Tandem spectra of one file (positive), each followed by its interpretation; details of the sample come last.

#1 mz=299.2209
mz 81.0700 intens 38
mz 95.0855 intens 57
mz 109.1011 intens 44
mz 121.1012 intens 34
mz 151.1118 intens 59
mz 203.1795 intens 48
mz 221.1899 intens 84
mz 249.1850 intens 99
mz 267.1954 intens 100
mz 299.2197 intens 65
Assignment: No confident match or formula. Eluted at 5.9 min.

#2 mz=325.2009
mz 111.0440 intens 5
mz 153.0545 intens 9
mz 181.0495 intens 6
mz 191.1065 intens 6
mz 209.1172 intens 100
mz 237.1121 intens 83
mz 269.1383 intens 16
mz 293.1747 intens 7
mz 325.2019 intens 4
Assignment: Ion formula probably C18H29O5+. (p = 0.84). Eluted at 5.9 min.
Fragment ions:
  m/z 111.0440 C6H7O2+
  m/z 153.0545 C8H9O3+
  m/z 181.0495 C9H9O4+
  m/z 191.1065 C12H15O2+
  m/z 209.1172 C12H17O3+
  m/z 237.1121 C13H17O4+ (loss of C5H12O)
  m/z 269.1383 C14H21O5+ (loss of C4H8)
  m/z 293.1747 C17H25O4+ (loss of CH4O)
  m/z 325.2019 C18H29O5+ (precursor)

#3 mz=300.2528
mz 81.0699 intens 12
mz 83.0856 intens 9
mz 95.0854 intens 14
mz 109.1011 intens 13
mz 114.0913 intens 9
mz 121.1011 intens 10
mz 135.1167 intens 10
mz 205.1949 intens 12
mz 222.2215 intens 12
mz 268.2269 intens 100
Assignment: Composition C17H34NO3+; not identified further. (p = 1.00). Eluted at 5.9 min.
Fragment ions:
  m/z 81.0699 C6H9+
  m/z 83.0856 C6H11+
  m/z 95.0854 C7H11+
  m/z 109.1011 C8H13+
  m/z 114.0913 C6H12NO+
  m/z 121.1011 C9H13+
  m/z 135.1167 C10H15+
  m/z 205.1949 C15H25+ (loss of C2H9NO3)
  m/z 222.2215 C15H28N+ (loss of C2H6O3)
  m/z 268.2269 C16H30NO2+ (loss of CH4O)

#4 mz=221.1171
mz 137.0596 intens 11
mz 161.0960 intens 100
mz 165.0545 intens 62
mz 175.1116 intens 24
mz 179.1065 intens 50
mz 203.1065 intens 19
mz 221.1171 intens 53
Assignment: Composition C13H17O3+; not identified further. (p = 1.00). Eluted at 5.9 min.
Fragment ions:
  m/z 137.0596 C8H9O2+ (loss of C5H8O)
  m/z 161.0960 C11H13O+ (loss of C2H4O2)
  m/z 165.0545 C9H9O3+ (loss of C4H8)
  m/z 175.1116 C12H15O+ (loss of CH2O2)
  m/z 179.1065 C11H15O2+ (loss of C2H2O)
  m/z 203.1065 C13H15O2+ (loss of H2O)
  m/z 221.1171 C13H17O3+ (precursor)

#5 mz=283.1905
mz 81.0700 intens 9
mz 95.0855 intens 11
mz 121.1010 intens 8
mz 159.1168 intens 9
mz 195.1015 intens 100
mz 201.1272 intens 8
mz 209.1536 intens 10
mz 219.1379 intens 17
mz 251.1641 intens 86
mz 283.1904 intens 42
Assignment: Likely formula C16H26O4 ([M+H]+, ion C16H27O4+). (p = 0.95). Eluted at 5.9 min.
Fragment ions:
  m/z 81.0700 C6H9+
  m/z 95.0855 C7H11+
  m/z 121.1010 C9H13+
  m/z 195.1015 C11H15O3+ (loss of C5H12O)
  m/z 201.1272 C14H17O+ (loss of C2H10O3)
  m/z 209.1536 C13H21O2+ (loss of C3H6O2)
  m/z 219.1379 C14H19O2+ (loss of C2H8O2)
  m/z 251.1641 C15H23O3+ (loss of CH4O)
  m/z 283.1904 C16H27O4+ (precursor)

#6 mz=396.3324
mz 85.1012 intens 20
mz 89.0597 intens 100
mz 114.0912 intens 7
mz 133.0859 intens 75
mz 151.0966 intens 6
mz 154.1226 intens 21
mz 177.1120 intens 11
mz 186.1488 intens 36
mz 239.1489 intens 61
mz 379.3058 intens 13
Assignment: Composition C20H46NO6+; not identified further. Class: Organooxygen compounds. (p = 1.00). Eluted at 6.0 min.
Fragment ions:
  m/z 85.1012 C6H13+
  m/z 89.0597 C4H9O2+
  m/z 133.0859 C6H13O3+
  m/z 151.0966 C6H15O4+
  m/z 154.1226 C9H16NO+
  m/z 177.1120 C8H17O4+
  m/z 186.1488 C10H20NO2+
  m/z 239.1489 C10H23O6+
  m/z 379.3058 C20H43O6+ (loss of NH3)

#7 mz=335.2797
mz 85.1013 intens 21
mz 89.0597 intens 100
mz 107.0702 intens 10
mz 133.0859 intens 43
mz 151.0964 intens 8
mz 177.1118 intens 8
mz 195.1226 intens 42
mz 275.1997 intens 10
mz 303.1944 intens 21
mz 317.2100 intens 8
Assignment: Likely formula C18H38O5 ([M+H]+, ion C18H39O5+). (p = 0.95). Eluted at 6.0 min.
Fragment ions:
  m/z 85.1013 C6H13+
  m/z 107.0702 C4H11O3+
  m/z 151.0964 C6H15O4+
  m/z 195.1226 C8H19O5+
Candidates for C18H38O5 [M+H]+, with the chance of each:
  2-[2-[2-(2-decoxyethoxy)ethoxy]ethoxy]ethanol, CCCCCCCCCCOCCOCCOCCOCCO 0.30
  2-[2-[2-[2-(3-methylnonoxy)ethoxy]ethoxy]ethoxy]ethanol, CCCCCCC(C)CCOCCOCCOCCOCCO 0.07
  2-[2-[2-[2-(8-methylnonoxy)ethoxy]ethoxy]ethoxy]ethanol, CC(C)CCCCCCCOCCOCCOCCOCCO 0.06
  2-[2-[2-[2-(7-methylnonoxy)ethoxy]ethoxy]ethoxy]ethanol, CCC(C)CCCCCCOCCOCCOCCOCCO 0.03
  something else 0.54

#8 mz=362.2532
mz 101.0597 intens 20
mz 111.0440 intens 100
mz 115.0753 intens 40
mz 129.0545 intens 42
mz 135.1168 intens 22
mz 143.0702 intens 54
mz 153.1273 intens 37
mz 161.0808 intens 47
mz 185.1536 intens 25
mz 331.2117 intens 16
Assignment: Composition C18H36NO6+; not identified further. (p = 1.00). Eluted at 6.0 min.
Fragment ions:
  m/z 101.0597 C5H9O2+
  m/z 111.0440 C6H7O2+
  m/z 115.0753 C6H11O2+
  m/z 129.0545 C6H9O3+
  m/z 135.1168 C10H15+
  m/z 143.0702 C7H11O3+
  m/z 153.1273 C10H17O+
  m/z 161.0808 C7H13O4+
  m/z 185.1536 C11H21O2+
  m/z 331.2117 C17H31O6+ (loss of CH5N)

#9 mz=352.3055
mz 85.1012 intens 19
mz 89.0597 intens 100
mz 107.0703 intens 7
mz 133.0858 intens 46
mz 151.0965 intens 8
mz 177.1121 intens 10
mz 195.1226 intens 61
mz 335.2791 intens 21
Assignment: Likely formula C18H38O5 ([M+NH4]+, ion C18H42NO5+). (p = 0.99). Eluted at 6.0 min.
Fragment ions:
  m/z 85.1012 C6H13+
  m/z 107.0703 C4H11O3+
  m/z 151.0965 C6H15O4+
  m/z 195.1226 C8H19O5+
  m/z 335.2791 C18H39O5+ (loss of NH3)
Candidates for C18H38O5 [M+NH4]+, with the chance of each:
  2-[2-[2-(2-decoxyethoxy)ethoxy]ethoxy]ethanol, CCCCCCCCCCOCCOCCOCCOCCO 0.37
  2-[2-[2-[2-(8-methylnonoxy)ethoxy]ethoxy]ethoxy]ethanol, CC(C)CCCCCCCOCCOCCOCCOCCO 0.05
  something else 0.58

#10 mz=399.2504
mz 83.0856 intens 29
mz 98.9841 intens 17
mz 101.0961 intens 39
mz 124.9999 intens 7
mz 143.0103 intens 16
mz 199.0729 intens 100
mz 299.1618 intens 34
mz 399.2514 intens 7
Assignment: Level 2: Tri(butoxyethyl)phosphate | C18H39O7P | [M+H]+ | CCCCOCCOP(=O)(OCCOCCCC)OCCOCCCC. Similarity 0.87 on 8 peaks. Eluted at 6.0 min.
Fragment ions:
  m/z 83.0856 C6H11+
  m/z 98.9841 H4O4P+
  m/z 101.0961 C6H13O+
  m/z 124.9999 C2H6O4P+
  m/z 143.0103 C2H8O5P+
  m/z 199.0729 C6H16O5P+
  m/z 299.1618 C12H28O6P+
  m/z 399.2514 C18H40O7P+ (precursor)

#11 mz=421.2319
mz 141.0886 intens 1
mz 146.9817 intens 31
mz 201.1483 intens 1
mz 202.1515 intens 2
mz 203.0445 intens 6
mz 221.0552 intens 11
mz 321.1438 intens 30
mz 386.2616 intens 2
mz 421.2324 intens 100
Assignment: Likely formula C18H39O7P ([M+Na]+, ion C18H39NaO7P+). Class: Organic phosphoric acids and derivatives. (p = 1.00). Eluted at 6.0 min.
Fragment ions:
  m/z 141.0886 C6H14NaO2+
  m/z 146.9817 C2H5NaO4P+
  m/z 201.1483 C11H21O3+
  m/z 203.0445 C6H13NaO4P+
  m/z 221.0552 C6H15NaO5P+
  m/z 321.1438 C12H27NaO6P+
  m/z 421.2324 C18H39NaO7P+ (precursor)
Candidates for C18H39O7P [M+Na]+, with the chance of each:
  Tri(butoxyethyl)phosphate, CCCCOCCOP(=O)(OCCOCCCC)OCCOCCCC 0.17
  something else 0.83

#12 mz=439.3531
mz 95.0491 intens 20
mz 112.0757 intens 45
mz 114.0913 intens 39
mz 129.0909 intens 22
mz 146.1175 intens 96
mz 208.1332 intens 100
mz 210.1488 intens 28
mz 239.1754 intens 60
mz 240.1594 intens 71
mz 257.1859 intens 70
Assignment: Likely formula C25H46N2O4 ([M+H]+, ion C25H47N2O4+). (p = 0.74). Eluted at 6.0 min.
Fragment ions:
  m/z 95.0491 C6H7O+
  m/z 112.0757 C6H10NO+
  m/z 114.0913 C6H12NO+
  m/z 129.0909 C7H13O2+
  m/z 146.1175 C7H16NO2+
  m/z 208.1332 C12H18NO2+
  m/z 210.1488 C12H20NO2+
  m/z 239.1754 C13H23N2O2+
  m/z 240.1594 C13H22NO3+
  m/z 257.1859 C13H25N2O3+

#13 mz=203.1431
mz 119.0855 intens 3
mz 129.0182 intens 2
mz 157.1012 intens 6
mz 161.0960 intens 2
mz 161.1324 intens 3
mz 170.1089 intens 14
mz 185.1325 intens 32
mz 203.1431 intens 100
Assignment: Composition C14H19O+; not identified further. (p = 1.00). Eluted at 6.0 min.
Fragment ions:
  m/z 119.0855 C9H11+ (loss of C5H8O)
  m/z 157.1012 C12H13+ (loss of C2H6O)
  m/z 161.0960 C11H13O+ (loss of C3H6)
  m/z 161.1324 C12H17+ (loss of C2H2O)
  m/z 170.1089 C13H14+•
  m/z 185.1325 C14H17+ (loss of H2O)
  m/z 203.1431 C14H19O+ (precursor)

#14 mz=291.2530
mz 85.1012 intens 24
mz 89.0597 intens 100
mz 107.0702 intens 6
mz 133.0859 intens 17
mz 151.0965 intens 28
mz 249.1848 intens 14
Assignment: Likely formula C16H34O4 ([M+H]+, ion C16H35O4+). Class: Organooxygen compounds. (p = 0.99). Eluted at 6.0 min.
Fragment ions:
  m/z 85.1012 C6H13+
  m/z 107.0702 C4H11O3+
  m/z 151.0965 C6H15O4+
Candidates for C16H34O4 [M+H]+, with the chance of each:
  2-[2-(2-decoxyethoxy)ethoxy]ethanol, CCCCCCCCCCOCCOCCOCCO 0.30
  2-[2-[2-(8-methylnonoxy)ethoxy]ethoxy]ethanol, CC(C)CCCCCCCOCCOCCOCCO 0.16
  2-[2-[2-(7-methylnonoxy)ethoxy]ethoxy]ethanol, CCC(C)CCCCCCOCCOCCOCCO 0.06
  2-[2-[2-(3-methylnonoxy)ethoxy]ethoxy]ethanol, CCCCCCC(C)CCOCCOCCOCCO 0.06
  something else 0.42

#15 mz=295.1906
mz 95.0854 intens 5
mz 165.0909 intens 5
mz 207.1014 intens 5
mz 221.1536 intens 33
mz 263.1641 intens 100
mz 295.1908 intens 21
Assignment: Likely formula C17H26O4 ([M+H]+, ion C17H27O4+). (p = 0.89). Eluted at 6.0 min.
Fragment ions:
  m/z 95.0854 C7H11+
  m/z 165.0909 C10H13O2+
  m/z 207.1014 C12H15O3+ (loss of C5H12O)
  m/z 221.1536 C14H21O2+ (loss of C3H6O2)
  m/z 263.1641 C16H23O3+ (loss of CH4O)
  m/z 295.1908 C17H27O4+ (precursor)

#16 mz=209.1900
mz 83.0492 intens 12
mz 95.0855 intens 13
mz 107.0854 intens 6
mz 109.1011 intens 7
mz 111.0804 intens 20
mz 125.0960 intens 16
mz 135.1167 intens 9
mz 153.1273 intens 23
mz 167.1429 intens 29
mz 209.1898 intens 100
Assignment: Composition C14H25O+; not identified further. (p = 1.00). Eluted at 6.0 min.
Fragment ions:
  m/z 83.0492 C5H7O+
  m/z 95.0855 C7H11+
  m/z 107.0854 C8H11+
  m/z 109.1011 C8H13+
  m/z 111.0804 C7H11O+ (loss of C7H14)
  m/z 125.0960 C8H13O+ (loss of C6H12)
  m/z 135.1167 C10H15+ (loss of C4H10O)
  m/z 153.1273 C10H17O+ (loss of C4H8)
  m/z 167.1429 C11H19O+ (loss of C3H6)
  m/z 209.1898 C14H25O+ (precursor)

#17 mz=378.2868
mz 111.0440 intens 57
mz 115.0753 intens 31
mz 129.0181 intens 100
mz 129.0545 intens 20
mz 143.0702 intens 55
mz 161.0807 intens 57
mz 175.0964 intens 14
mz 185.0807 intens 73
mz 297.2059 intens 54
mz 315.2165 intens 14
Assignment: Likely formula C19H36O6 ([M+NH4]+, ion C19H40NO6+). (p = 0.94). Eluted at 6.1 min.
Fragment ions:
  m/z 111.0440 C6H7O2+
  m/z 115.0753 C6H11O2+
  m/z 129.0181 C5H5O4+
  m/z 129.0545 C6H9O3+
  m/z 143.0702 C7H11O3+
  m/z 161.0807 C7H13O4+
  m/z 175.0964 C8H15O4+
  m/z 185.0807 C9H13O4+
  m/z 297.2059 C17H29O4+ (loss of C2H11NO2)
  m/z 315.2165 C17H31O5+ (loss of C2H9NO)

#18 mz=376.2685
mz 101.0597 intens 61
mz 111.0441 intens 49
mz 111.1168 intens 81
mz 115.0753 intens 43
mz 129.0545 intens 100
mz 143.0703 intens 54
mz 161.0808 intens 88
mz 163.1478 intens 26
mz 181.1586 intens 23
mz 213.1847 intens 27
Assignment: Likely formula C19H34O6 ([M+NH4]+, ion C19H38NO6+). Class: Fatty Acyls. (p = 0.95). Eluted at 6.1 min.
Fragment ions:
  m/z 101.0597 C5H9O2+
  m/z 111.0441 C6H7O2+
  m/z 111.1168 C8H15+
  m/z 115.0753 C6H11O2+
  m/z 129.0545 C6H9O3+
  m/z 143.0703 C7H11O3+
  m/z 161.0808 C7H13O4+
  m/z 163.1478 C12H19+
  m/z 181.1586 C12H21O+
  m/z 213.1847 C13H25O2+

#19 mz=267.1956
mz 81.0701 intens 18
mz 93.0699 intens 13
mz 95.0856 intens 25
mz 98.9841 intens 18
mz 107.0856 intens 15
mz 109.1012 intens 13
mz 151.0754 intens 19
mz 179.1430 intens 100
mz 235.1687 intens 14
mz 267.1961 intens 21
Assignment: Composition C16H27O3+; not identified further. (p = 1.00). Eluted at 6.1 min.
Fragment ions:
  m/z 81.0701 C6H9+
  m/z 93.0699 C7H9+
  m/z 95.0856 C7H11+
  m/z 107.0856 C8H11+
  m/z 109.1012 C8H13+
  m/z 151.0754 C9H11O2+
  m/z 179.1430 C12H19O+ (loss of C4H8O2)
  m/z 235.1687 C15H23O2+ (loss of CH4O)
  m/z 267.1961 C16H27O3+ (precursor)

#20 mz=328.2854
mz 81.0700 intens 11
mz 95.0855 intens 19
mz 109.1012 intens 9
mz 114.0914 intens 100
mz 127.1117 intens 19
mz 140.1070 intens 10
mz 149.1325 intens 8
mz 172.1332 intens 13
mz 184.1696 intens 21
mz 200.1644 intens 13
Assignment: Composition C19H38NO3+; not identified further. (p = 1.00). Eluted at 6.1 min.
Fragment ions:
  m/z 81.0700 C6H9+
  m/z 95.0855 C7H11+
  m/z 109.1012 C8H13+
  m/z 127.1117 C8H15O+
  m/z 149.1325 C11H17+
  m/z 172.1332 C9H18NO2+
  m/z 184.1696 C11H22NO+
  m/z 200.1644 C11H22NO2+

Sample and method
Source given for the study: environmental samples
Mass spectrometer: Q Exactive
Method: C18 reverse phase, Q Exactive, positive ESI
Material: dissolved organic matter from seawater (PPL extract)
Extract: solid phase extraction (PPL), methanol
Data set: Lab ETNP 2017 and 2018
Tags: DOM, marine metabolomes
MassIVE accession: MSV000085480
